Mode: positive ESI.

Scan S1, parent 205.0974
118.0640 [51]
132.0815 [36] (C9H10N+)
142.0666 [27]
144.0809 [54] (C10H10N+)
145.0844 [20]
146.0610 [223] (C9H8NO+)
159.0930 [44]
188.0713 [999] (C11H10NO2+)
189.0735 [97]
205.0974 [238] (C11H13N2O2+ precursor)
Identity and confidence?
Level 2: Tryptophan | C11H12N2O2 | [M+H]+ | NC(Cc1c[nH]c2ccccc12)C(=O)O Could also be O=C(O)CNCc1c[nH]c2ccccc12. Belongs to Organoheterocyclic compounds > Indoles and derivatives. Observed at 86 s.

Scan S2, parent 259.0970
86.0954 [17]
124.0393 [14]
127.0420 [18]
128.0619 [29] (C10H8+•)
147.0440 [24] (C9H7O2+)
148.0490 [52]
156.0600 [16]
156.9758 [20]
174.0271 [33]
182.0606 [16]
183.0464 [23]
187.0152 [18]
189.0532 [19]
201.0538 [56] (C12H9O3+)
202.0242 [17]
205.0486 [74]
213.0581 [44]
217.0470 [72]
217.0851 [33] (C13H13O3+)
220.9770 [16]
227.0698 [56] (C14H11O3+)
229.0504 [193] (C13H9O4+)
230.0482 [29]
243.0775 [21]
243.1052 [26]
244.0735 [33] (C14H12O4+•)
245.0752 [16]
259.0957 [999] (C15H15O4+ precursor)
Which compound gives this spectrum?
Composition C15H15O4+; not identified further. (p = 1.00). Observed at 88 s.
Possible structures for C15H14O4 [M+H]+ (probability): 5-Methoxyseselin, COc1cc2c(c3oc(=O)ccc13)C=CC(C)(C)O2 0.07; 5-methoxy-2,2-dimethylpyrano[3,2-h]chromen-9-one, COc1cc2ccc(=O)oc2c2c1C=CC(C)(C)O2 0.07; 4-methoxy-8,8-dimethylpyrano[2,3-f]chromen-2-one, COc1cc(=O)oc2c3c(ccc12)OC(C)(C)C=C3 0.05; Xanthoxyletin, COc1c2c(cc3oc(=O)ccc13)OC(C)(C)C=C2 0.05; Alloxanthoxyletin, COc1cc2oc(=O)ccc2c2c1C=CC(C)(C)O2 0.05; other 0.71

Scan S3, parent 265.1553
89.1084 [27] (C4H13N2+)
117.0342 [49] (C8H5O+)
145.0288 [285] (C9H5O2+)
146.0312 [56]
149.0606 [29] (C9H9O2+)
177.0554 [999] (C10H9O3+ feruloyl acylium)
178.0587 [97]
248.1292 [93] (C14H18NO3+)
265.1544 [827] (C14H21N2O3+ precursor)
Identity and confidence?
C14H20N2O3, seen as [M+H]+. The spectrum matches Feruloylputrescine, COc1cc(C=CC(=O)NCCCCN)ccc1O (MSI level 2). Observed at 98 s.

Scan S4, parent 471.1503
85.0281 [44] (C4H5O2+)
129.0550 [42] (C6H9O3+)
147.0660 [28]
163.0394 [999] (C9H7O3+)
164.0421 [104]
273.0760 [23]
325.0917 [429] (C15H17O8+)
326.0938 [53]
What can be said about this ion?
C21H27O12+; most likely C21H26O12 as [M+H]+. No structure assigned. (p = 0.98). Observed at 101 s.
Possible structures for C21H26O12 [M+H]+ (probability): CC1OC(OCC2OC(Oc3ccc4ccc(=O)oc4c3)C(O)C(O)C2O)C(O)C(O)C1O 0.43; CC1OC(OC2C(Oc3ccc4ccc(=O)oc4c3)OC(CO)C(O)C2O)C(O)C(O)C1O 0.06; other 0.51

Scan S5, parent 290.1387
144.0797 [41]
172.0751 [89] (C11H10NO+)
174.0881 [16]
188.0728 [8]
190.0874 [14]
200.0714 [68] (C12H10NO2+)
201.0758 [8]
202.0868 [163] (C12H12NO2+)
203.0889 [35]
214.0858 [7]
215.0945 [7]
216.0696 [7]
216.1030 [53] (C13H14NO2+)
222.0919 [11]
229.0902 [8]
230.1176 [302] (C14H16NO2+)
231.1208 [30]
232.0984 [29]
239.0928 [7]
240.0988 [7]
244.1316 [34]
254.1152 [18]
260.1304 [25]
272.1277 [113] (C16H18NO3+)
273.0969 [7]
273.1288 [27]
285.0127 [18]
290.1387 [999] (C16H20NO4+ precursor)
What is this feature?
C16H20NO4+; most likely C16H19NO4 as [M+H]+. No structure assigned. Class: Quinolines and derivatives. (p = 0.98). Observed at 103 s.

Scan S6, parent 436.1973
108.9826 [28]
114.0342 [42]
121.0281 [25] (C7H5O2+)
127.0883 [35]
128.0417 [27]
144.0911 [34]
172.0769 [67]
184.0582 [26]
195.0770 [45]
196.1323 [26]
202.0885 [105]
204.1071 [26]
207.0687 [45]
209.0807 [35] (C11H13O4+)
216.0649 [27] (C12H10NO3+)
224.1087 [45]
226.0877 [33]
241.1131 [34]
256.1338 [490] (C16H18NO2+)
257.1348 [63]
274.1437 [119] (C16H20NO3+)
275.1538 [31]
284.0938 [30]
353.0522 [37]
369.1139 [27]
375.0879 [43]
416.0932 [27]
436.1993 [999] (C22H30NO8+ precursor)
Annotation?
Composition C22H30NO8+; not identified further. (p = 0.91). Observed at 105 s.

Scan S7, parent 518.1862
178.0266 [41]
193.0497 [999] (C10H9O4+)
194.0548 [81]
331.0983 [22]
355.1025 [248] (C16H19O9+)
356.1088 [55]
501.1626 [71] (C22H29O13+)
Identity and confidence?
C22H32NO13+; most likely C22H28O13 as [M+NH4]+. No structure assigned. Class: Coumarins and derivatives. (p = 1.00). Observed at 106 s.
Possible structures for C22H28O13 [M+NH4]+ (probability): COc1cc2ccc(=O)oc2cc1OC1OC(COC2OC(C)C(O)C(O)C2O)C(O)C(O)C1O 0.19; COc1cc2oc(=O)ccc2cc1OC1OC(COC2OC(C)C(O)C(O)C2O)C(O)C(O)C1O (in silico) 0.03; other 0.78

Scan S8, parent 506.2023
121.0641 [241] (C8H9O+)
138.0919 [211] (C8H12NO+)
157.0389 [70]
168.0381 [52]
175.0388 [587] (C10H7O3+)
176.0448 [50]
179.0732 [94]
196.1106 [54]
207.0661 [999] (C11H11O4+)
208.0672 [169]
209.0659 [100] (C7H13O7+)
231.9470 [52]
255.0987 [52]
259.0983 [119] (C18H13NO+•)
260.0907 [79] (C14H14NO4+)
269.9914 [57]
281.0794 [57]
307.1475 [52] (C24H19+)
323.1646 [50] (C21H23O3+)
328.0900 [47]
333.0962 [54] (C17H17O7+)
347.0396 [47] (C16H11O9+)
351.1075 [92] (C17H19O8+)
361.1555 [74]
364.1052 [60]
369.1193 [189] (C17H21O9+)
475.1345 [45]
506.2048 [390] (C25H32NO10+ precursor)
Best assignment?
C25H32NO10+; most likely C25H31NO10 as [M+H]+. No structure assigned. (p = 0.92). Observed at 139 s.
Possible structures for C25H31NO10 [M+H]+ (probability): COc1cc(C=CC(=O)OCC2OC(Oc3ccc(CCN)cc3)C(O)C(O)C2O)cc(OC)c1O (in silico) 0.19; other 0.81

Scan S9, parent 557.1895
85.0277 [43] (C4H5O2+)
115.9494 [39]
175.0397 [238] (C10H7O3+)
176.0491 [86]
203.0689 [79]
205.1988 [37]
210.1343 [42]
215.0824 [49]
227.0743 [37]
229.0876 [62]
245.0353 [54]
245.0811 [999] (C14H13O4+)
246.0377 [46]
246.0863 [142]
263.0914 [85] (C14H15O5+)
273.0841 [43]
303.0351 [63] (C11H11O10+)
316.0419 [40]
350.1888 [40]
353.1131 [37]
362.1116 [39]
406.4436 [36]
407.0757 [54]
407.1336 [679] (C20H23O9+)
408.1400 [287] (C20H24O9+•)
522.5333 [39]
523.1249 [44]
539.1819 [40]
Identity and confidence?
C25H33O14+; most likely C25H32O14 as [M+H]+. No structure assigned. Class: Coumarins and derivatives. (p = 0.94). Observed at 145 s.
Possible structures for C25H32O14 [M+H]+ (probability): CC1(C)Oc2ccc3ccc(=O)oc3c2C(OC2OCC(O)C(O)C2O)C1OC1OC(CO)C(O)C(O)C1O (in silico) 0.09; CC1(C)Oc2ccc3ccc(=O)oc3c2C(O)C1OC1OC(COC2OCC(O)(CO)C2O)C(O)C(O)C1O 0.07; CC(C)(OC1OC(COC2OCC(O)(CO)C2O)C(O)C(O)C1O)C1Oc2ccc3ccc(=O)oc3c2C1O 0.05; other 0.79

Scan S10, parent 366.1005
175.0394 [119] (C10H7O3+)
176.0451 [21]
187.0401 [106] (C11H7O3+)
203.0705 [999] (C12H11O3+)
204.0746 [102]
245.0802 [279] (C14H13O4+)
366.1017 [627] (C17H20NO6S+ precursor)
Identity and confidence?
Composition C17H20NO6S+; not identified further. Class: Coumarins and derivatives. (p = 0.98). Observed at 151 s.

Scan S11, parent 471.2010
95.0485 [32] (C6H7O+)
119.0847 [24] (C9H11+)
133.0666 [30]
149.0597 [51] (C9H9O2+)
161.0596 [289] (C10H9O2+)
162.0631 [40]
169.1000 [34]
175.0749 [36] (C11H11O2+)
187.0746 [36] (C12H11O2+)
193.1038 [30]
199.0800 [30]
200.0833 [19]
205.0501 [33] (C11H9O4+)
213.0951 [33]
277.1158 [19]
279.1415 [29]
319.1731 [24]
365.1760 [19] (C23H25O4+)
367.1889 [40] (C23H27O4+)
379.1889 [20]
407.1862 [42] (C25H27O5+)
409.2040 [54]
425.1258 [32]
425.1973 [575] (C25H29O6+)
426.2000 [148]
427.2150 [97]
454.1990 [33]
471.2012 [999] (C26H31O8+ precursor)
What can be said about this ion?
Tentative: Limonin (C26H30O8, [M+H]+), C12OC13C(C)(CCC1C45COC(=O)CC4OC(C)(C)C5CC(=O)C13C)C(c1ccoc1)OC2=O, or a close isomer. Belongs to Prenol lipids. Observed at 158 s.

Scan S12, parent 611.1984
85.0287 [111] (C4H5O2+)
129.0546 [157] (C6H9O3+)
147.0654 [137] (C6H11O4+)
153.0195 [155]
177.0558 [106]
179.0335 [24] (C9H7O4+)
195.0275 [36]
263.0536 [27]
281.0667 [32]
301.0723 [70]
303.0868 [999] (C16H15O6+)
304.0897 [187]
305.0933 [26]
345.0984 [71] (C18H17O7+)
413.1256 [46]
431.1337 [89] (C22H23O9+)
432.1376 [21]
449.1440 [178] (C22H25O10+)
450.1457 [47]
463.1229 [36]
465.1384 [269] (C22H25O11+)
466.1443 [43]
Best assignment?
[M+H]+ of Hesperidin (C28H34O15); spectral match. C1(Oc2cc(O)c3c(c2)OC(c2ccc(OC)c(O)c2)CC3=O)OC(COC2OC(C)C(O)C(O)C2O)C(O)C(O)C1O Stereochemistry is not determined. Observed at 170 s.

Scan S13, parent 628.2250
85.0282 [64] (C4H5O2+)
153.0177 [212] (C7H5O4+)
177.0569 [95]
179.0374 [56]
179.0721 [70]
207.0697 [134]
226.0760 [58]
242.1213 [66]
262.0602 [132]
263.0611 [62]
277.0409 [52] (C6H13O12+)
295.1794 [64]
299.0728 [62]
300.8549 [56]
303.0853 [999] (C16H15O6+)
304.0902 [247]
334.9406 [52]
407.0444 [52] (C14H15O14+)
415.9524 [68]
449.1470 [402] (C25H23NO7+•)
450.1436 [56] (C14H28NO15+)
465.1439 [371] (C25H23NO8+•)
530.1498 [64] (C22H28NO14+)
587.1199 [54]
607.2158 [54]
611.2061 [200]
612.1902 [84] (C27H34NO15+)
620.5172 [54]
Annotation?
Composition C28H38NO15+; not identified further. Class: Flavonoids. (p = 1.00). Observed at 171 s.

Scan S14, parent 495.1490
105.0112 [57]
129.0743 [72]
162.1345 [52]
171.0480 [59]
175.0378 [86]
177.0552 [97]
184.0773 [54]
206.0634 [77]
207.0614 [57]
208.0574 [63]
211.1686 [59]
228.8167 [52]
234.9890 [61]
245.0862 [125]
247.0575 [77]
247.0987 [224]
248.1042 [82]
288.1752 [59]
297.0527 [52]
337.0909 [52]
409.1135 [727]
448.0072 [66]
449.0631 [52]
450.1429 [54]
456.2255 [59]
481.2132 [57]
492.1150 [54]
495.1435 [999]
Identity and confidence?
No confident match or formula. Observed at 172 s.

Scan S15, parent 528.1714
97.0275 [41] (C5H5O2+)
127.0401 [27]
145.0491 [53] (C6H9O4+)
155.0834 [24]
159.0327 [32]
170.0427 [41]
175.0402 [206]
199.0883 [26]
203.0700 [114] (C12H11O3+)
227.0687 [203]
228.0746 [25]
229.0521 [24]
229.0815 [39]
231.0473 [58]
241.0885 [27]
245.0812 [999] (C14H13O4+)
246.0830 [222]
273.0767 [41] (C15H13O5+)
287.0936 [68]
306.0921 [26]
338.1163 [25]
447.1287 [24]
493.1356 [360] (C23H25O12+)
494.1336 [121]
495.1382 [25]
512.1058 [31]
524.0464 [28]
525.1590 [45]
What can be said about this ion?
C23H30NO13+; most likely C23H26O13 as [M+NH4]+. No structure assigned. Class: Coumarins and derivatives. (p = 0.97). Observed at 176 s.
Possible structures for C23H26O13 [M+NH4]+ (probability): CC1(C)Oc2ccc3ccc(=O)oc3c2C(O)C1OC1OC(COC(=O)CC(=O)O)C(O)C(O)C1O (in silico) 0.16; other 0.84

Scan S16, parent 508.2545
119.0872 [145]
133.0648 [120] (C9H9O+)
157.1027 [183]
161.0610 [416]
161.1334 [118] (C12H17+)
175.0745 [168]
203.0709 [128] (C12H11O3+)
259.1021 [143] (C8H19O9+)
263.1422 [143] (C19H19O+)
271.1686 [136] (C18H23O2+)
276.1460 [120]
279.1391 [290] (C19H19O2+)
289.1810 [157] (C18H25O3+)
317.1754 [141] (C19H25O4+)
321.1793 [124]
323.2028 [143]
359.1850 [141] (C21H27O5+)
367.1985 [212]
377.1901 [160]
385.2050 [141]
393.2080 [118] (C25H29O4+)
409.2038 [136]
413.1973 [294] (C24H29O6+)
427.2125 [392] (C25H31O6+)
455.2076 [340] (C26H31O7+)
473.2189 [999] (C26H33O8+)
474.2211 [355]
491.2316 [134]
What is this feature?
Composition C26H38NO9+; not identified further. (p = 0.94). Observed at 185 s.

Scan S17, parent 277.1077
80.9489 [21]
174.0817 [23]
183.0040 [21]
184.0514 [29]
186.0335 [23]
187.0723 [37]
201.0547 [74] (C12H9O3+)
203.0330 [21]
213.0578 [60]
215.0688 [33]
219.0681 [46]
227.0704 [145] (C14H11O3+)
228.0714 [35]
229.0489 [428] (C13H9O4+)
229.0891 [42]
231.9021 [21]
234.9557 [22]
243.0655 [57] (C14H11O4+)
244.0746 [35]
259.0549 [23]
259.0964 [999] (C15H15O4+)
260.1032 [128]
277.1083 [309] (C15H17O5+ precursor)
Best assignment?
C15H17O5+; most likely C15H16O5 as [M+H]+. No structure assigned. Class: Coumarins and derivatives. (p = 0.97). Observed at 210 s.

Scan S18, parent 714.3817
126.0914 [31] (C7H12NO+)
169.1337 [147] (C9H17N2O+)
171.1156 [19]
197.1294 [129] (C10H17N2O2+)
198.1303 [36]
199.1094 [23]
238.1167 [21]
253.1509 [18] (C8H21N4O5+)
256.1302 [38]
294.1520 [20] (C8H20N7O5+)
294.1790 [25]
304.1283 [17]
355.1957 [22] (C15H31O9+)
360.1878 [51] (C14H26N5O6+)
417.2087 [42] (C16H29N6O7+)
490.2669 [36] (C24H36N5O6+)
500.2502 [45] (C25H34N5O6+)
518.2651 [61] (C30H36N3O5+)
519.2686 [20]
597.3024 [43] (C30H41N6O7+)
613.3425 [24] (C27H47N7O9+•)
615.2831 [20]
615.3181 [22]
616.3153 [27] (C34H42N5O6+)
686.3960 [32]
696.3660 [69]
697.3734 [39]
714.3816 [999] (C35H52N7O9+ precursor)
What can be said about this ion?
C35H52N7O9+; most likely C35H51N7O9 as [M+H]+. No structure assigned. (p = 0.95). Observed at 217 s.
Possible structures for C35H51N7O9 [M+H]+ (probability): CC(C)C1NC(=O)C2CCCN2C(=O)C(C(C)C)NC(=O)C2CCCN2C(=O)C(C(C)O)NC(=O)CNC(=O)C(Cc2ccc(O)cc2)NC1=O (in silico) 0.21; other 0.79

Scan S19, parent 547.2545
131.0876 [83]
145.1039 [107]
147.1170 [109] (C11H15+)
159.0813 [84] (C11H11O+)
159.1179 [132] (C12H15+)
183.1144 [96]
195.1166 [96] (C15H15+)
197.1308 [125]
241.1567 [86]
337.1805 [193] (C22H25O3+)
345.1838 [88]
355.1892 [376] (C22H27O4+)
356.1985 [101] (C22H28O4+•)
359.1991 [119]
377.2067 [89]
389.1949 [193] (C22H29O6+)
405.2120 [253] (C19H33O9+)
406.2047 [135]
423.2139 [528]
433.1999 [186] (C27H29O5+)
441.2296 [190] (C26H33O6+)
451.2108 [600] (C27H31O6+)
452.2173 [166]
469.2209 [999] (C27H33O7+)
470.2227 [284]
487.2330 [714] (C27H35O8+)
488.2329 [193]
547.2517 [340] (C29H39O10+ precursor)
Which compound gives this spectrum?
Composition C29H39O10+; not identified further. (p = 0.99). Observed at 224 s.

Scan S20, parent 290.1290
130.0652 [214] (C9H8N+)
131.0675 [17]
132.0452 [8]
144.0455 [6]
161.0717 [52] (C9H9N2O+)
173.0732 [8]
197.0728 [8]
198.0756 [11]
206.0964 [10] (C15H12N+)
219.0917 [11] (C15H11N2+)
232.1012 [22]
233.1070 [208] (C16H13N2+)
234.1099 [37]
247.0873 [11] (C16H11N2O+)
259.0891 [11]
262.1364 [6]
273.0651 [5]
275.1045 [6]
290.1289 [999] (C18H16N3O+ precursor)
Best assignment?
C18H16N3O+; most likely C18H15N3O as [M+H]+. No structure assigned. (p = 0.91). Observed at 228 s.

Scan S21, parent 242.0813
111.1185 [7]
129.0635 [11]
131.0467 [13]
133.1385 [14]
140.1415 [6]
145.0511 [6]
165.1289 [6]
167.0556 [5]
167.1072 [10]
173.0889 [8]
175.0378 [7]
181.0415 [6]
185.0494 [18]
186.0534 [7]
187.0214 [8]
188.0724 [8]
196.0563 [8]
196.0762 [11] (C13H10NO+)
197.0769 [8]
200.0708 [43] (C12H10NO2+)
201.0507 [7]
201.0756 [20]
214.0838 [6]
223.1270 [7]
227.0571 [113] (C13H9NO3+•)
228.0642 [18]
229.0630 [6]
242.0818 [999] (C14H12NO3+ precursor)
Annotation?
Composition C14H12NO3+; not identified further. (p = 0.98). Observed at 254 s.

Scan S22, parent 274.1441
172.0752 [26]
176.0710 [23]
208.0764 [21]
224.1077 [144] (C15H14NO+)
225.1165 [23]
226.0873 [210] (C14H12NO2+)
227.0917 [35]
240.1047 [21]
241.1120 [55]
256.0737 [23]
256.1330 [999] (C16H18NO2+)
257.1403 [219] (C16H19NO2+•)
274.1423 [90] (C16H20NO3+ precursor)
What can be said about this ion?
C16H20NO3+; most likely C16H19NO3 as [M+H]+. No structure assigned. Class: Quinolines and derivatives. (p = 0.99). Observed at 266 s.
Possible structures for C16H19NO3 [M+H]+ (probability): COc1c(C=CC(C)(C)O)c(=O)n(C)c2ccccc12 0.45; other 0.55

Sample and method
Organism: Citrus sinensis
Acquired on: maXis 4G
Preparation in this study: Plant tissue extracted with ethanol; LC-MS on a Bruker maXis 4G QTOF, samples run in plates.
Sample metadata: strain: Valencia; genotype: rootstock: Swingle; health: Sick; material: Roots; hlb disease rating: 4
Study: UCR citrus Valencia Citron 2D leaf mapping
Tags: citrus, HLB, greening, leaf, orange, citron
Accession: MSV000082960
